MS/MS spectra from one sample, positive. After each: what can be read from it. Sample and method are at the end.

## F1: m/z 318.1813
* 76.0400:5 (C2H6NO2+)
* 86.0949:6
* 87.1030:6
* 106.0440:5
* 111.0588:5
* 130.0827:6
* 131.0676:7
* 149.0600:6 (C9H9O2+)
* 159.0902:46 (C10H11N2+)
* 160.0932:5
* 167.0618:9
* 168.1411:8
* 170.0610:15 (C11H8NO+)
* 171.0045:9
* 177.0567:10
* 200.0604:6
* 205.0919:6
* 216.1013:7 (C13H14NO2+)
* 221.1358:6
* 237.2292:6
* 240.1561:5
* 245.1364:5
* 249.1152:7
* 254.1688:7
* 301.1047:5
* 301.1548:100 (C17H21N2O3+ (loss of NH3))
* 302.1584:25
* 318.1822:46 (C17H24N3O3+ precursor)
Assignment: C17H24N3O3+; most likely C17H23N3O3 as [M+H]+. No structure assigned. (p = 0.91). Retention time: 172 s.
Structure candidates for C17H23N3O3 [M+H]+, most likely first: tryptophylisoleucine, CCC(C)C(NC(=O)C(N)Cc1c[nH]c2ccccc12)C(=O)O (0.29); CC(C)CC(NC(=O)C(N)Cc1c[nH]c2ccccc12)C(=O)O (0.21); something else (0.50)

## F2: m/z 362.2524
* 95.0857:7 (C7H11+)
* 107.0841:3
* 109.1008:3
* 113.0944:2
* 123.1198:2
* 159.1173:2
* 196.1371:2
* 215.1836:5
* 216.1818:2
* 233.1906:9 (C16H25O+)
* 234.1940:3
* 251.2018:30 (C16H27O2+)
* 252.2022:7
* 254.1711:2
* 269.2088:5 (C16H29O3+ (loss of C2H7NO3))
* 280.2296:7
* 308.2229:18 (C18H30NO3+ (loss of 3 H2O))
* 309.2252:6
* 326.2340:100 (C18H32NO4+ (loss of 2 H2O))
* 327.2393:18
* 328.2336:4
* 344.2442:16 (C18H34NO5+ (loss of H2O))
* 345.2417:3
* 362.2518:14 (C18H36NO6+ precursor)
Assignment: C18H36NO6+; most likely C18H35NO6 as [M+H]+. No structure assigned. (p = 0.98). Retention time: 195 s.
Structure candidates for C18H35NO6 [M+H]+, most likely first: O=C(O)CNC(=O)CCCCCCCC(O)C(O)CCCCCCO (in silico) (0.17); something else (0.83)

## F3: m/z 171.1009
* 83.0845:7 (C6H11+ (loss of C3H4O3))
* 93.0702:9 (C7H9+ (loss of C2H6O3))
* 97.1008:79 (C7H13+ (loss of C2H2O3))
* 107.0860:55 (C8H11+ (loss of CH2O2 + H2O))
* 108.0869:4
* 117.0685:6 (C9H9+ (loss of 3 H2O))
* 125.0951:100 (C8H13O+ (loss of CH2O2))
* 126.0973:7
* 135.0802:6 (C9H11O+ (loss of 2 H2O))
* 139.0011:7
* 143.1056:8 (C8H15O2+ (loss of CO))
* 146.9555:6
* 148.0206:9
* 153.0911:14 (C9H13O2+ (loss of H2O))
* 171.1027:19 (C9H15O3+ precursor)
Assignment: The ion is C9H15O3+. (p = 0.98). Retention time: 185 s.

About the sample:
Sample origin: Homo sapiens
Instrument: maXis
Preparation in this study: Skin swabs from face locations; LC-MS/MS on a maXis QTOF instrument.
Treatment: Colgate facial cleanser
Time: day 14, 0 hours after use
Material: facial skin swab
Project: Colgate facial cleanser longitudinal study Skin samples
